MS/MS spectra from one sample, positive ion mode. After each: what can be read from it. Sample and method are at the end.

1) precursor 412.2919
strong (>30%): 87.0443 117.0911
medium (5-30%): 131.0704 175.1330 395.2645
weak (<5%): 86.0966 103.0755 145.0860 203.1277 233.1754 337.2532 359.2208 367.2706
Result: Ion C19H42NO8+, likely [M+NH4]+ of C19H38O8; structure open. Estimated probability 0.95. It comes off at 230 s.
Peaks:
- 395.2645 C19H39O8+
- 175.1330 C9H19O3+
- 145.0860 C7H13O3+
- 131.0704 C6H11O3+
- 117.0911 C6H13O2+
- 87.0443 C4H7O2+
Structure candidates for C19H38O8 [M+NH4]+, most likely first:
- CC(O)COC(C)COC(C)COC(C)COC(C)COC(C)COC=O (in silico) (0.14)
- CC(COC(C)COC(C)COC(C)COC(C)COC(C)CO)OC=O (in silico) (0.06)
- something else (0.80)

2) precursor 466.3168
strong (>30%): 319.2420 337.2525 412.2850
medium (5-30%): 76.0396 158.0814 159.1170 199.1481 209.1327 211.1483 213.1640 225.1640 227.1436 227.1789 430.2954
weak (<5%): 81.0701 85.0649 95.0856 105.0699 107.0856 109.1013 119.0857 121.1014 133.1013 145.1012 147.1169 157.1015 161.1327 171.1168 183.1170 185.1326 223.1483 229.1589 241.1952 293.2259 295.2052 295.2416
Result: [M+H]+, C26H43NO6, CC(CCC(=O)NCC(=O)O)C1CCC2C3C(O)CC4CC(O)CCC4(C)C3CC(O)C12C, glycocholic acid [level 2]. It comes off at 232 s.
Peaks:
- 430.2954 C26H40NO4+
- 412.2850 C26H38NO3+
- 337.2525 C24H33O+
- 319.2420 C24H31+
- 241.1952 C18H25+
- 227.1789 C17H23+
- 227.1436 C16H19O+
- 225.1640 C17H21+
- 223.1483 C17H19+
- 213.1640 C16H21+
- 211.1483 C16H19+
- 209.1327 C16H17+
- 199.1481 C15H19+
- 185.1326 C14H17+
- 183.1170 C14H15+
- 171.1168 C13H15+
- 161.1327 C12H17+
- 159.1170 C12H15+
- 158.0814 C7H12NO3+ (piece *C(C)CCC(=O)NCC(=O)O)
- 157.1015 C12H13+
- 147.1169 C11H15+
- 145.1012 C11H13+
- 133.1013 C10H13+
- 121.1014 C9H13+
- 119.0857 C9H11+
- 109.1013 C8H13+
- 107.0856 C8H11+
- 105.0699 C8H9+
- 95.0856 C7H11+
- 85.0649 C5H9O+
- 81.0701 C6H9+
- 76.0396 C2H6NO2+

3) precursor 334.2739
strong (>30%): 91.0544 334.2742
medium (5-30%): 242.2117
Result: Ion C21H36NO2+, likely [M]+ of C21H36NO2; structure open. Estimated probability 0.92. It comes off at 232 s.
Peaks:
- 334.2742 precursor
- 242.2117 C14H28NO2+
- 91.0544 C7H7+
Structure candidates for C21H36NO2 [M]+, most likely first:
- C[N+](C)(CCCCCCCCCCCC(=O)O)Cc1ccccc1 (in silico) (0.19)
- benzyl-(2-decoxy-2-oxoethyl)-dimethylazanium, CCCCCCCCCCOC(=O)C[N+](C)(C)Cc1ccccc1 (0.05)
- something else (0.76)

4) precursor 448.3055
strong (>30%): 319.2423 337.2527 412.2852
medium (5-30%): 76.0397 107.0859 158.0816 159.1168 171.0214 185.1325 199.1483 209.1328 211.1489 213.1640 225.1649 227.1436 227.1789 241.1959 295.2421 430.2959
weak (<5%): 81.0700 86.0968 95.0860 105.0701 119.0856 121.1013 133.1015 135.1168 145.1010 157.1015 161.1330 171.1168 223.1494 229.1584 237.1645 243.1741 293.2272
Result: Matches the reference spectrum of glycocholic acid. Formula C26H43NO6, ion [M+H-H2O]+, structure CC(CCC(=O)NCC(=O)O)C1CCC2C3C(O)CC4CC(O)CCC4(C)C3CC(O)C12C. It comes off at 233 s.
Peaks:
- 430.2959 C26H40NO4+
- 412.2852 C26H38NO3+
- 337.2527 C24H33O+
- 319.2423 C24H31+
- 295.2421 C22H31+
- 241.1959 C18H25+
- 237.1645 C18H21+
- 229.1584 C16H21O+
- 227.1789 C17H23+
- 227.1436 C16H19O+
- 225.1649 C17H21+
- 223.1494 C17H19+
- 213.1640 C16H21+
- 211.1489 C16H19+
- 209.1328 C16H17+
- 199.1483 C15H19+
- 185.1325 C14H17+
- 171.1168 C13H15+
- 161.1330 C12H17+
- 159.1168 C12H15+
- 158.0816 C7H12NO3+ (piece *C(C)CCC(=O)NCC(=O)O)
- 157.1015 C12H13+
- 145.1010 C11H13+
- 135.1168 C10H15+
- 133.1015 C10H13+
- 121.1013 C9H13+
- 119.0856 C9H11+
- 107.0859 C8H11+
- 105.0701 C8H9+
- 95.0860 C7H11+
- 81.0700 C6H9+
- 76.0397 C2H6NO2+

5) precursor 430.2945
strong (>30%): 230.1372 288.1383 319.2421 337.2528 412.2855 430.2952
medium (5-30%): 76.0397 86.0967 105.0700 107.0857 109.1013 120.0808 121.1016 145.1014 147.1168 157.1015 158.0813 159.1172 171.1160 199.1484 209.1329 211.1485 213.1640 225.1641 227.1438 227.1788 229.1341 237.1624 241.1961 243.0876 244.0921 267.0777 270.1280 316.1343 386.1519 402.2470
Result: Ion formula C26H40NO4+; adduct and structure open. Estimated probability 1.00. May be an in-source fragment of scan 2. It comes off at 233 s.
Peaks:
- 430.2952 precursor
- 412.2855 C26H38NO3+
- 337.2528 C24H33O+
- 319.2421 C24H31+
- 241.1961 C18H25+
- 227.1788 C17H23+
- 227.1438 C16H19O+
- 225.1641 C17H21+
- 213.1640 C16H21+
- 211.1485 C16H19+
- 209.1329 C16H17+
- 199.1484 C15H19+
- 171.1160 C13H15+
- 159.1172 C12H15+
- 158.0813 C7H12NO3+
- 157.1015 C12H13+
- 147.1168 C11H15+
- 145.1014 C11H13+
- 121.1016 C9H13+
- 120.0808 C8H10N+
- 109.1013 C8H13+
- 107.0857 C8H11+
- 105.0700 C8H9+
- 86.0967 C5H12N+
- 76.0397 C2H6NO2+

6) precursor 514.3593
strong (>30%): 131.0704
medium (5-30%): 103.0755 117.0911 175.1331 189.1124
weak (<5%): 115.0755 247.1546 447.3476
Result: Ion C24H52NO10+, likely [M+NH4]+ of C24H48O10; structure open. Class: Organooxygen compounds. Estimated probability 0.98. It comes off at 234 s.
Peaks:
- 189.1124 C9H17O4+
- 175.1331 C9H19O3+
- 131.0704 C6H11O3+
- 117.0911 C6H13O2+
- 103.0755 C5H11O2+
Structure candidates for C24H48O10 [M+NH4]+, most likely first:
- CC(O)COC(C)COC(C)COC(C)COC(C)COC(C)COC(C)COC(C)C(=O)O (in silico) (0.13)
- CC(O)COC(C)COC(C)COC(C)COC(C)COC(C)COC(C)COCCC(=O)O (0.10)
- CC(O)COC(C)COC(C)COC(C)C(=O)OC(C)COC(C)COC(C)COC(C)CO (0.04)
- something else (0.73)

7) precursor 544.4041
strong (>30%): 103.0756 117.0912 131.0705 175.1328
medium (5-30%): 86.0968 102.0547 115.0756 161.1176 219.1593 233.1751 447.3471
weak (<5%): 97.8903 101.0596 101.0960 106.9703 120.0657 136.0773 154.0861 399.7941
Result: Ion formula C26H58NO10+; adduct and structure open. Estimated probability 0.99. It comes off at 235 s.
Peaks:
- 233.1751 C12H25O4+
- 219.1593 C11H23O4+
- 175.1328 C9H19O3+
- 161.1176 C8H17O3+
- 131.0705 C6H11O3+
- 117.0912 C6H13O2+
- 115.0756 C6H11O2+
- 103.0756 C5H11O2+
- 101.0596 C5H9O2+

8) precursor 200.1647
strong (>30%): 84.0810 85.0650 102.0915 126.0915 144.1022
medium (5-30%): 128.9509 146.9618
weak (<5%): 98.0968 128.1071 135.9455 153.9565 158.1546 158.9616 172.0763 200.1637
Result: Ion formula C11H22NO2+; adduct and structure open. Estimated probability 0.96. It comes off at 235 s.
Peaks:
- 200.1637 precursor
- 144.1022 C7H14NO2+
- 126.0915 C7H12NO+
- 102.0915 C5H12NO+
- 85.0650 C5H9O+
- 84.0810 C5H10N+

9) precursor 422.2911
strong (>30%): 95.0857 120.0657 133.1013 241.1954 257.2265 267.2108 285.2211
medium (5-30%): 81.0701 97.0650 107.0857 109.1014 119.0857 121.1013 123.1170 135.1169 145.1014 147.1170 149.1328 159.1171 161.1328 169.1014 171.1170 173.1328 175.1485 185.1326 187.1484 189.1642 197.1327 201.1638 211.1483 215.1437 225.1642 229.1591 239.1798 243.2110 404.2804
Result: Ion formula C24H40NO5+; adduct and structure open. Estimated probability 1.00. It comes off at 235 s.
Peaks:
- 404.2804 C24H38NO4+
- 285.2211 C20H29O+
- 257.2265 C19H29+
- 243.2110 C18H27+
- 241.1954 C18H25+
- 229.1591 C16H21O+
- 225.1642 C17H21+
- 215.1437 C15H19O+
- 211.1483 C16H19+
- 201.1638 C15H21+
- 197.1327 C15H17+
- 189.1642 C14H21+
- 187.1484 C14H19+
- 185.1326 C14H17+
- 175.1485 C13H19+
- 173.1328 C13H17+
- 171.1170 C13H15+
- 169.1014 C13H13+
- 161.1328 C12H17+
- 159.1171 C12H15+
- 149.1328 C11H17+
- 147.1170 C11H15+
- 145.1014 C11H13+
- 135.1169 C10H15+
- 133.1013 C10H13+
- 123.1170 C9H15+
- 121.1013 C9H13+
- 119.0857 C9H11+
- 109.1014 C8H13+
- 107.0857 C8H11+
- 97.0650 C6H9O+
- 95.0857 C7H11+
- 81.0701 C6H9+

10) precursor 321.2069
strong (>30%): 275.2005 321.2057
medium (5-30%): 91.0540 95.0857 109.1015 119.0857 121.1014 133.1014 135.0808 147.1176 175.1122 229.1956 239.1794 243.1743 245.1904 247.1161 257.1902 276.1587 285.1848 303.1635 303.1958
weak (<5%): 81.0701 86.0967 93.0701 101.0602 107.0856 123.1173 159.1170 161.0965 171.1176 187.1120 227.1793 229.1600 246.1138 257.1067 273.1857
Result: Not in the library, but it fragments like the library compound (CC(C(=O)O)=C1CCC2(C)CCC(O)C(C)C2C1=O) offset by +54.0470 = +C4H6. That gives C19H28O4 ([M+H]+). The scaffold is a hypothesis. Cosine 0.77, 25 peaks. It comes off at 237 s.
Peaks:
- 321.2057 precursor
- 303.1958 C19H27O3+
- 285.1848 C19H25O2+
- 275.2005 C18H27O2+
- 257.1902 C18H25O+
- 243.1743 C17H23O+
- 239.1794 C18H23+
- 229.1956 C17H25+
- 229.1600 C16H21O+
- 175.1122 C12H15O+
- 161.0965 C11H13O+
- 159.1170 C12H15+
- 147.1176 C11H15+
- 133.1014 C10H13+
- 123.1173 C9H15+
- 121.1014 C9H13+
- 119.0857 C9H11+
- 109.1015 C8H13+
- 107.0856 C8H11+
- 95.0857 C7H11+
- 93.0701 C7H9+
- 81.0701 C6H9+

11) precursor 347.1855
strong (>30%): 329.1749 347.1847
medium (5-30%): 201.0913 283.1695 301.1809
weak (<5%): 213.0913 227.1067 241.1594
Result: Ion formula C20H27O5+; adduct and structure open. Class: Prenol lipids. Estimated probability 1.00. It comes off at 237 s.
Peaks:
- 347.1847 precursor
- 329.1749 C20H25O4+
- 301.1809 C19H25O3+
- 283.1695 C19H23O2+
- 213.0913 C14H13O2+
- 201.0913 C13H13O2+

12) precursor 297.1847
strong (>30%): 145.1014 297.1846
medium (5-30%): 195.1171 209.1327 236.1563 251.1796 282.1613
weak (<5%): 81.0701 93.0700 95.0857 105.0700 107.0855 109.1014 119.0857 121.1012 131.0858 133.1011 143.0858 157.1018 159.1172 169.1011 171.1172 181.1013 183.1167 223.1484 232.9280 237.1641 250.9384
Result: Ion formula C20H25O2+; adduct and structure open. Estimated probability 1.00. It comes off at 237 s.
Peaks:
- 297.1846 precursor
- 282.1613 C19H22O2+•
- 251.1796 C19H23+
- 237.1641 C18H21+
- 236.1563 C18H20+•
- 209.1327 C16H17+
- 195.1171 C15H15+
- 183.1167 C14H15+
- 181.1013 C14H13+
- 169.1011 C13H13+
- 157.1018 C12H13+
- 145.1014 C11H13+
- 131.0858 C10H11+
- 121.1012 C9H13+
- 119.0857 C9H11+
- 107.0855 C8H11+
- 95.0857 C7H11+
- 93.0700 C7H9+

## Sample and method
Species: Amycolatopsis
Mass spectrometer: Q-Exactive
Preparation in this study: Cell culture extracts analysed by LC-MS/MS on a Q-Exactive instrument.
Study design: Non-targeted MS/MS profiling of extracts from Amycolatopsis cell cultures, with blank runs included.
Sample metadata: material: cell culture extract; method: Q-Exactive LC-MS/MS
Dataset: Amycolatopsis Extracts
